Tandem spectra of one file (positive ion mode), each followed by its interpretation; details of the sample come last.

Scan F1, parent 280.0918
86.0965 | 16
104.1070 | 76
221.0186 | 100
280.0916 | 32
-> [M+Na]+ of C8H20NO6P: Glycero-3-phosphocholine, C[N+](C)(C)CCOP(=O)([O-])OCC(O)CO. Likely class: Glycerophospholipids. RT 0.2 min.
Ranked candidates for C8H20NO6P [M+Na]+: Glycero-3-phosphocholine, C[N+](C)(C)CCOP(=O)([O-])OCC(O)CO: 0.98; something else: 0.02
Annotated peaks: m/z 86.0965 C5H12N+; m/z 104.1070 C5H14NO+ choline; m/z 221.0186 C5H11NaO6P+ loss of C3H9N; m/z 280.0916 precursor

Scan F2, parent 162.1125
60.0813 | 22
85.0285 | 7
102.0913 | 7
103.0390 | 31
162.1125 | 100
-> Ion formula C7H16NO3+; adduct and structure open. RT 0.3 min.
Annotated peaks: m/z 60.0813 C3H10N+; m/z 85.0285 C4H5O2+ loss of C3H11NO; m/z 102.0913 C5H12NO+ loss of C2H4O2; m/z 103.0390 C4H7O3+ loss of C3H9N; m/z 162.1125 precursor

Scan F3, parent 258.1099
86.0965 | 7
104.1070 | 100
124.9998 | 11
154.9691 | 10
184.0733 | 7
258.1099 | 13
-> Level 2: Glycero-3-phosphocholine | C8H21NO6P | [M]+ | C[N+](C)(C)CCOP(=O)(O)OCC(O)CO. Belongs to Glycerophospholipids. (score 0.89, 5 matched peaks). RT 0.3 min.
Annotated peaks: m/z 86.0965 C5H12N+; m/z 104.1070 C5H14NO+; m/z 124.9998 C2H6O4P+; m/z 184.0733 C5H15NO4P+ loss of C3H6O2; m/z 258.1099 precursor

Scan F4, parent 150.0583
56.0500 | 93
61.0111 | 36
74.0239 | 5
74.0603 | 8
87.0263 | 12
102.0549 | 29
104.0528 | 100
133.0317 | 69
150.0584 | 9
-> [M+H]+, C5H11NO2S, CSCCC(N)C(=O)O, Methionine [level 2]. Class: Organic acids and derivatives > Carboxylic acids and derivatives. RT 0.3 min.
Annotated peaks: m/z 56.0500 C3H6N+ loss of C2H6O2S; m/z 61.0111 C2H5S+ loss of C3H7NO2; m/z 74.0239 C2H4NO2+ loss of C3H8S; m/z 74.0603 C3H8NO+ loss of C2H4OS; m/z 87.0263 C4H7S+ loss of CH5NO2; m/z 102.0549 C4H8NO2+ loss of CH4S; m/z 104.0528 C4H10NS+ loss of CH2O2; m/z 133.0317 C5H9O2S+ loss of NH3; m/z 150.0584 precursor

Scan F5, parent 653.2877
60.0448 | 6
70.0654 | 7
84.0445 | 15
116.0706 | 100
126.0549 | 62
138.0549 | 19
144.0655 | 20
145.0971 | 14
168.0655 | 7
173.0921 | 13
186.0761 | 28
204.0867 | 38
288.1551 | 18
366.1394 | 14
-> Likely formula C26H44N4O15 ([M+H]+, ion C26H45N4O15+). Likely class: Polypeptides. RT 0.3 min.
Ranked candidates for C26H44N4O15 [M+H]+: CC(=O)NC1C(OC(C)C(N)C(=O)NC(C)C(=O)N2CCCC2C(=O)O)OC(CO)C(O)C1OC1OC(CO)C(O)C(O)C1O (in silico): 0.18; something else: 0.82
Annotated peaks: m/z 60.0448 C2H6NO+; m/z 70.0654 C4H8N+; m/z 84.0445 C4H6NO+; m/z 116.0706 C5H10NO2+; m/z 126.0549 C6H8NO2+; m/z 138.0549 C7H8NO2+; m/z 144.0655 C6H10NO3+; m/z 145.0971 C6H13N2O2+; m/z 168.0655 C8H10NO3+; m/z 173.0921 C7H13N2O3+; m/z 186.0761 C8H12NO4+; m/z 204.0867 C8H14NO5+; m/z 288.1551 C12H22N3O5+; m/z 366.1394 C14H24NO10+

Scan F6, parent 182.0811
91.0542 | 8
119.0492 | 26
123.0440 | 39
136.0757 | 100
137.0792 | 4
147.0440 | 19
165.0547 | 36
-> Tyrosine, C9H11NO3, [M+H]+, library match (level 2). SMILES NC(Cc1ccc(O)cc1)C(=O)O A positional isomer or stereoisomer could give the same spectrum. Class: Carboxylic acids and derivatives. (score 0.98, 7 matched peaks). RT 0.3 min.
Annotated peaks: m/z 91.0542 C7H7+ loss of C2H5NO3; m/z 119.0492 C8H7O+ loss of CH5NO2; m/z 123.0440 C7H7O2+ loss of C2H5NO; m/z 136.0757 C8H10NO+ loss of CH2O2; m/z 147.0440 C9H7O2+ loss of H2O + NH3; m/z 165.0547 C9H9O3+ loss of NH3

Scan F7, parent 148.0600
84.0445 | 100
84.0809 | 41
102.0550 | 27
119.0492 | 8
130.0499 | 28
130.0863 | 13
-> Formula C5H9NO4, ion [M+H]+. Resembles glutamic acid (OC(=O)C(N)CCC(=O)O) but not peak for peak; possibly an isomer. (Organic acids and derivatives / Carboxylic acids and derivatives). RT 0.4 min.
Annotated peaks: m/z 84.0445 C4H6NO+ loss of CH2O2 + H2O; m/z 102.0550 C4H8NO2+ loss of CH2O2; m/z 130.0499 C5H8NO3+ loss of H2O

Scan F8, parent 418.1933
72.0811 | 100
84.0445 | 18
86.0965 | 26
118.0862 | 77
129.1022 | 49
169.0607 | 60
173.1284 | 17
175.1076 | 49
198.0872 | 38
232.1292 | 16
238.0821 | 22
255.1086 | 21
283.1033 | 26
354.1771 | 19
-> Likely formula C16H27N5O8 ([M+H]+, ion C16H28N5O8+). Likely class: Polypeptides. RT 0.4 min.
Ranked candidates for C16H27N5O8 [M+H]+: CC(C)C(NC(=O)CNC(=O)CNC(=O)CNC(=O)C(N)CCC(=O)O)C(=O)O (in silico): 0.21; something else: 0.79
Annotated peaks: m/z 72.0811 C4H10N+; m/z 84.0445 C4H6NO+; m/z 86.0965 C5H12N+; m/z 118.0862 C5H12NO2+; m/z 129.1022 C6H13N2O+; m/z 169.0607 C7H9N2O3+; m/z 173.1284 C8H17N2O2+; m/z 175.1076 C7H15N2O3+; m/z 198.0872 C8H12N3O3+; m/z 232.1292 C9H18N3O4+; m/z 238.0821 C10H12N3O4+; m/z 283.1033 C11H15N4O5+; m/z 354.1771 C15H24N5O5+ loss of CH2O2 + H2O

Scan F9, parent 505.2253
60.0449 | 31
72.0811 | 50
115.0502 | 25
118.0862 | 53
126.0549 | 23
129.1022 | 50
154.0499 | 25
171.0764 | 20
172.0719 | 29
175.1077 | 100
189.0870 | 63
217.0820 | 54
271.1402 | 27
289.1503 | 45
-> Likely formula C19H32N6O10 ([M+H]+, ion C19H33N6O10+). Likely class: Polypeptides. RT 0.4 min.
Ranked candidates for C19H32N6O10 [M+H]+: CC(C)C(NC(=O)CNC(=O)CNC(=O)CNC(=O)C(CCC(=O)O)NC(=O)C(N)CO)C(=O)O (in silico): 0.19; something else: 0.81
Annotated peaks: m/z 60.0449 C2H6NO+; m/z 72.0811 C4H10N+; m/z 115.0502 C4H7N2O2+; m/z 118.0862 C5H12NO2+; m/z 126.0549 C6H8NO2+; m/z 129.1022 C6H13N2O+; m/z 154.0499 C7H8NO3+; m/z 171.0764 C7H11N2O3+; m/z 172.0719 C6H10N3O3+; m/z 175.1077 C7H15N2O3+; m/z 189.0870 C7H13N2O4+; m/z 217.0820 C8H13N2O5+; m/z 271.1402 C11H19N4O4+; m/z 289.1503 C11H21N4O5+

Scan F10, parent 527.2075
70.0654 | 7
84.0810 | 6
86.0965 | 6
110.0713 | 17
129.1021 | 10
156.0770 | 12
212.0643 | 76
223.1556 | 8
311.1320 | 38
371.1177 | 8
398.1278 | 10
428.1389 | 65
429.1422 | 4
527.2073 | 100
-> Likely formula C19H32N6O10 ([M+Na]+, ion C19H32N6NaO10+). RT 0.5 min.
Annotated peaks: m/z 70.0654 C4H8N+; m/z 84.0810 C5H10N+; m/z 86.0965 C5H12N+; m/z 110.0713 C5H8N3+; m/z 129.1021 C6H13N2O+; m/z 156.0770 C6H10N3O2+; m/z 212.0643 C6H11N3NaO4+; m/z 223.1556 C11H19N4O+; m/z 371.1177 C12H20N4NaO8+; m/z 398.1278 C13H21N5NaO8+; m/z 428.1389 C14H23N5NaO9+ loss of C5H9NO; m/z 527.2073 precursor

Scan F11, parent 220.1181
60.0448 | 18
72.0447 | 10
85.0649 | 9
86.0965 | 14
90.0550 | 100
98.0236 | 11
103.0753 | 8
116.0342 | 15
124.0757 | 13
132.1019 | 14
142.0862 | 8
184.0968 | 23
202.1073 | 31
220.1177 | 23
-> pantothenic acid, C9H17NO5, [M+H]+, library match (level 2). SMILES CC(C)(CO)C(O)C(=O)NCCC(=O)O. Belongs to Organic oxygen compounds / Organooxygen compounds. RT 0.5 min.
Annotated peaks: m/z 72.0447 C3H6NO+; m/z 85.0649 C5H9O+; m/z 86.0965 C5H12N+; m/z 90.0550 C3H8NO2+; m/z 98.0236 C4H4NO2+; m/z 103.0753 C5H11O2+; m/z 116.0342 C4H6NO3+; m/z 124.0757 C7H10NO+ loss of C2H8O4; m/z 142.0862 C7H12NO2+ loss of C2H6O3; m/z 184.0968 C9H14NO3+ loss of 2 H2O; m/z 202.1073 C9H16NO4+ loss of H2O; m/z 220.1177 precursor

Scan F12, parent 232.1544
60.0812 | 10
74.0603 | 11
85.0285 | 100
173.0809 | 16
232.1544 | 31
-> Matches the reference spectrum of CAR 4:0: C11H22NO4, ion [M]+. (acylcarnitine). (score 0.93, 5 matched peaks). RT 0.6 min.
Annotated peaks: m/z 60.0812 C3H10N+; m/z 85.0285 C4H5O2+; m/z 173.0809 C8H13O4+ loss of C3H9N; m/z 232.1544 precursor

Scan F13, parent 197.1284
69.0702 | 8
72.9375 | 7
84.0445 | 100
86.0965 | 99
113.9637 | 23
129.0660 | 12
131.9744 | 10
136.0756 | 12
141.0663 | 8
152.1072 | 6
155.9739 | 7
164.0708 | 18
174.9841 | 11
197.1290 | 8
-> Ion formula C10H17N2O2+; adduct and structure open. Likely class: Carboxylic acids and derivatives. Possibly formed in the source. RT 0.7 min.
Annotated peaks: m/z 69.0702 C5H9+; m/z 84.0445 C4H6NO+; m/z 86.0965 C5H12N+; m/z 129.0660 C5H9N2O2+ loss of C5H8; m/z 136.0756 C8H10NO+ loss of C2H7NO; m/z 141.0663 C6H9N2O2+ loss of C4H8; m/z 152.1072 C9H14NO+ loss of CH3NO; m/z 197.1290 precursor

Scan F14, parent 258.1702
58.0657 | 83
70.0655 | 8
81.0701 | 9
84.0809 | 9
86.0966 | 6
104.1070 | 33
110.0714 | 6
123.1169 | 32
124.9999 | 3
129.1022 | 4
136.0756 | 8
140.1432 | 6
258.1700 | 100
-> Likely formula C13H23NO4 ([M+H]+, ion C13H24NO4+). RT 0.8 min.
Ranked candidates for C13H23NO4 [M+H]+: 4-oxo-4-(2,2,6,6-tetramethylpiperidin-4-yl)oxybutanoic acid, CC1(C)CC(OC(=O)CCC(=O)O)CC(C)(C)N1: 0.39; COC(=O)CC(=O)OC1CC(C)(C)NC(C)(C)C1: 0.07; something else: 0.54
Annotated peaks: m/z 58.0657 C3H8N+; m/z 70.0655 C4H8N+; m/z 81.0701 C6H9+; m/z 84.0809 C5H10N+; m/z 86.0966 C5H12N+; m/z 104.1070 C5H14NO+; m/z 123.1169 C9H15+; m/z 136.0756 C8H10NO+; m/z 140.1432 C9H18N+; m/z 258.1700 precursor

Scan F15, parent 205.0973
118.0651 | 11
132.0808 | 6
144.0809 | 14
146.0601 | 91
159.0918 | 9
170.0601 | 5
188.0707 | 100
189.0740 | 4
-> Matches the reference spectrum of Tryptophan. Formula C11H12N2O2, ion [M+H]+, structure NC(Cc1c[nH]c2ccccc12)C(=O)O. Could also be O=C(O)CNCc1c[nH]c2ccccc12. Belongs to Indoles and derivatives. RT 0.8 min.
Annotated peaks: m/z 118.0651 C8H8N+ loss of C3H5NO2; m/z 132.0808 C9H10N+ loss of C2H3NO2; m/z 144.0809 C10H10N+ loss of CH3NO2; m/z 146.0601 C9H8NO+ loss of C2H5NO; m/z 159.0918 C10H11N2+ loss of CH2O2; m/z 170.0601 C11H8NO+ loss of H2O + NH3; m/z 188.0707 C11H10NO2+ loss of NH3

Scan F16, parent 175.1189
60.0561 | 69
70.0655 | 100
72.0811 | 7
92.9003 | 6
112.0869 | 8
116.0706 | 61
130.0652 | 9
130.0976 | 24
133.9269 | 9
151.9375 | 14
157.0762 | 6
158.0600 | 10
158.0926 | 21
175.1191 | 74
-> Level 2: Arginine | C6H14N4O2 | [M+H]+ | N=C(N)NCCCC(N)C(=O)O. Belongs to Organic acids and derivatives > Carboxylic acids and derivatives. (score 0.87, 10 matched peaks). RT 0.9 min.
Annotated peaks: m/z 70.0655 C4H8N+; m/z 72.0811 C4H10N+; m/z 112.0869 C5H10N3+ loss of CH5NO2; m/z 116.0706 C5H10NO2+ loss of CH5N3; m/z 130.0976 C5H12N3O+ loss of CH3NO; m/z 158.0926 C6H12N3O2+ loss of NH3; m/z 175.1191 precursor

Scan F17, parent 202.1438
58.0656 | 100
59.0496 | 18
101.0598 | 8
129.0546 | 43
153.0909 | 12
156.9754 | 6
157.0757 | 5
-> Ion formula C10H20NO3+; adduct and structure open. RT 1.0 min.
Annotated peaks: m/z 58.0656 C3H8N+; m/z 59.0496 C3H7O+; m/z 101.0598 C5H9O2+; m/z 129.0546 C6H9O3+ loss of C4H11N; m/z 153.0909 C9H13O2+ loss of CH7NO

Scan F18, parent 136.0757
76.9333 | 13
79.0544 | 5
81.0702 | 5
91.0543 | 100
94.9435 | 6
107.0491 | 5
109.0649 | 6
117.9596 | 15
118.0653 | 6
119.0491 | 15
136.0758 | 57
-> Ion formula C8H10NO+; adduct and structure open. RT 1.1 min.
Annotated peaks: m/z 79.0544 C6H7+ loss of C2H3NO; m/z 81.0702 C6H9+ loss of C2HNO; m/z 91.0543 C7H7+ loss of CH3NO; m/z 107.0491 C7H7O+ loss of CH3N; m/z 109.0649 C7H9O+ loss of HCN; m/z 118.0653 C8H8N+ loss of H2O; m/z 119.0491 C8H7O+ loss of NH3; m/z 136.0758 precursor

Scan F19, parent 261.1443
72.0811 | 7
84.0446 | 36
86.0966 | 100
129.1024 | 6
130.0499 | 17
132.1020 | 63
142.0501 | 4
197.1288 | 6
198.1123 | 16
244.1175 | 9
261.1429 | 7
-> [M+H]+ of gamma-Glutamylleucine (C11H20N2O5); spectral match. CC(C)CC(NC(=O)CCC(N)C(=O)O)C(=O)O A positional isomer or stereoisomer could give the same spectrum. Compound class: Organic acids and derivatives > Carboxylic acids and derivatives. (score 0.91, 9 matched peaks). RT 1.2 min.
Annotated peaks: m/z 84.0446 C4H6NO+; m/z 86.0966 C5H12N+; m/z 130.0499 C5H8NO3+; m/z 132.1020 C6H14NO2+; m/z 142.0501 C6H8NO3+; m/z 198.1123 C10H16NO3+ loss of CH5NO2; m/z 244.1175 C11H18NO5+ loss of NH3; m/z 261.1429 precursor

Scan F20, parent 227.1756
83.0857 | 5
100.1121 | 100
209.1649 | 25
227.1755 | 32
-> Ion formula C12H23N2O2+; adduct and structure open. RT 1.2 min.
Annotated peaks: m/z 83.0857 C6H11+; m/z 100.1121 C6H14N+; m/z 209.1649 C12H21N2O+ loss of H2O; m/z 227.1755 precursor

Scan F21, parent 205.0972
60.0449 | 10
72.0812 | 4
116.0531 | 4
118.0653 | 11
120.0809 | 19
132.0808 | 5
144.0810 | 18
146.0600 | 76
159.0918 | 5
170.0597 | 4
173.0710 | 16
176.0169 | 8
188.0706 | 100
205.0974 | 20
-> Tentative: Tryptophan (C11H12N2O2, [M+H]+), NC(Cc1c[nH]c2ccccc12)C(=O)O, or a close isomer. Ambiguous: O=C(O)CNCc1c[nH]c2ccccc12 fits too. Class: Indoles and derivatives. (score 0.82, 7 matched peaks). RT 1.3 min.
Annotated peaks: m/z 118.0653 C8H8N+ loss of C3H5NO2; m/z 132.0808 C9H10N+ loss of C2H3NO2; m/z 144.0810 C10H10N+ loss of CH3NO2; m/z 146.0600 C9H8NO+ loss of C2H5NO; m/z 159.0918 C10H11N2+ loss of CH2O2; m/z 170.0597 C11H8NO+ loss of H2O + NH3; m/z 188.0706 C11H10NO2+ loss of NH3; m/z 205.0974 precursor

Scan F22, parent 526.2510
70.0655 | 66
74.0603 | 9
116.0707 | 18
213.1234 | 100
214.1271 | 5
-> Ion formula C23H36N5O9+; adduct and structure open. RT 1.4 min.
Annotated peaks: m/z 70.0655 C4H8N+; m/z 74.0603 C3H8NO+; m/z 116.0707 C5H10NO2+; m/z 213.1234 C10H17N2O3+

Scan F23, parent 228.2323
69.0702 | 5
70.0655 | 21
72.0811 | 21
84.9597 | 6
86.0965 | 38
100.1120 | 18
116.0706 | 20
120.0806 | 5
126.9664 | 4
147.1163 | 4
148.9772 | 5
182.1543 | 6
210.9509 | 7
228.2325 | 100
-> Ion formula C14H30NO+; adduct and structure open. RT 1.5 min.
Annotated peaks: m/z 69.0702 C5H9+; m/z 70.0655 C4H8N+; m/z 72.0811 C4H10N+; m/z 86.0965 C5H12N+; m/z 100.1120 C6H14N+; m/z 228.2325 precursor

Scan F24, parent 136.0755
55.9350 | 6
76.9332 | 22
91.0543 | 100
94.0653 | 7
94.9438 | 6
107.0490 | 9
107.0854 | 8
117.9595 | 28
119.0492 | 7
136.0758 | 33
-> Ion formula C8H10NO+; adduct and structure open. RT 1.6 min.
Annotated peaks: m/z 91.0543 C7H7+ loss of CH3NO; m/z 94.0653 C6H8N+ loss of C2H2O; m/z 107.0490 C7H7O+ loss of CH3N; m/z 119.0492 C8H7O+ loss of NH3; m/z 136.0758 precursor

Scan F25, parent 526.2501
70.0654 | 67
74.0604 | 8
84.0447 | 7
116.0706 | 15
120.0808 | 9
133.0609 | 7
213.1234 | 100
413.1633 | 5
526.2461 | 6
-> Likely formula C23H35N5O9 ([M+H]+, ion C23H36N5O9+). RT 1.9 min.
Annotated peaks: m/z 70.0654 C4H8N+; m/z 74.0604 C3H8NO+; m/z 84.0447 C4H6NO+; m/z 116.0706 C5H10NO2+; m/z 120.0808 C8H10N+; m/z 133.0609 C4H9N2O3+; m/z 213.1234 C10H17N2O3+; m/z 526.2461 precursor

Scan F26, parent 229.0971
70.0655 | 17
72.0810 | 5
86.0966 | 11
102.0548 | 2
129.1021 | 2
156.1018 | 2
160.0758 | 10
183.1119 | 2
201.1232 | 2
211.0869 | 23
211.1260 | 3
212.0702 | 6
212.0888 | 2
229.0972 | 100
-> Ion formula C13H13N2O2+; adduct and structure open. RT 2.0 min.
Annotated peaks: m/z 70.0655 C4H8N+; m/z 102.0548 C4H8NO2+; m/z 160.0758 C10H10NO+ loss of C3H3NO; m/z 211.0869 C13H11N2O+ loss of H2O; m/z 212.0702 C13H10NO2+ loss of NH3; m/z 229.0972 precursor

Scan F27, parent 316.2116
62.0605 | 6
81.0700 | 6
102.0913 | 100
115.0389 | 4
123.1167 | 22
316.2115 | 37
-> Likely formula C16H29NO5 ([M+H]+, ion C16H30NO5+). Likely class: Fatty Acyls. RT 2.1 min.
Ranked candidates for C16H29NO5 [M+H]+: COC(=O)CCC(=O)OCCN1C(C)(C)CC(O)CC1(C)C: 0.11; CC1(C)CC(OC(=O)CCCC(=O)O)CC(C)(C)N1CCO (in silico): 0.03; COC(=O)CCC(=O)OC1CC(C)(C)N(CCO)C(C)(C)C1 (in silico): 0.03; something else: 0.83
Annotated peaks: m/z 62.0605 C2H8NO+; m/z 81.0700 C6H9+; m/z 102.0913 C5H12NO+; m/z 115.0389 C5H7O3+; m/z 123.1167 C9H15+; m/z 316.2115 precursor

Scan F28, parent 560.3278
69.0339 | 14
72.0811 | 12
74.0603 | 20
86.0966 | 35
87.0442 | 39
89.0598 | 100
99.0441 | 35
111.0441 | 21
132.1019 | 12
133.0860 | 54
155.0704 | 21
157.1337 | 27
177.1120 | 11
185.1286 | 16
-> Ion formula C24H50NO13+; adduct and structure open. RT 2.8 min.
Annotated peaks: m/z 69.0339 C4H5O+; m/z 87.0442 C4H7O2+; m/z 89.0598 C4H9O2+; m/z 99.0441 C5H7O2+; m/z 111.0441 C6H7O2+; m/z 133.0860 C6H13O3+; m/z 155.0704 C8H11O3+; m/z 177.1120 C8H17O4+

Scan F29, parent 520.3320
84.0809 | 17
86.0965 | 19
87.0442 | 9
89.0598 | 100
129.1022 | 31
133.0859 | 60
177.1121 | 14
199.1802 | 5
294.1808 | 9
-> [M+NH4]+ of C22H46O12: undecaethylene glycol, OCCOCCOCCOCCOCCOCCOCCOCCOCCOCCOCCO. Likely class: Organooxygen compounds. RT 2.9 min.
Ranked candidates for C22H46O12 [M+NH4]+: undecaethylene glycol, OCCOCCOCCOCCOCCOCCOCCOCCOCCOCCOCCO: 0.92; something else: 0.08
Annotated peaks: m/z 87.0442 C4H7O2+; m/z 89.0598 C4H9O2+; m/z 133.0859 C6H13O3+; m/z 177.1121 C8H17O4+

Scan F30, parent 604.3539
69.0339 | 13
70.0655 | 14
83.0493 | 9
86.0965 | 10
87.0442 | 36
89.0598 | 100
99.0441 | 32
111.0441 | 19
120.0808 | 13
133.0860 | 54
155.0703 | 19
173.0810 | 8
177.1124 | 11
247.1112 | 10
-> Likely formula C26H50O14 ([M+NH4]+, ion C26H54NO14+). RT 2.9 min.
Annotated peaks: m/z 69.0339 C4H5O+; m/z 83.0493 C5H7O+; m/z 87.0442 C4H7O2+; m/z 89.0598 C4H9O2+; m/z 99.0441 C5H7O2+; m/z 111.0441 C6H7O2+; m/z 133.0860 C6H13O3+; m/z 155.0703 C8H11O3+; m/z 173.0810 C8H13O4+; m/z 177.1124 C8H17O4+; m/z 247.1112 C18H15O+

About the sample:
Organism: Mus musculus
MS platform: Q Exactive
Study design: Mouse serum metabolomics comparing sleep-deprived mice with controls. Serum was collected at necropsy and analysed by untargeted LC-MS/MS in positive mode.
Treatment: control (no sleep deprivation)
Health: healthy
Method: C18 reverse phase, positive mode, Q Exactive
Extract: methanol-water (4:1)
Material: serum
Strain: C57BL/6N
Data set: ONR Primary - plasma
Tags: sleep, GNPS, plasma, metabolomics
Accession: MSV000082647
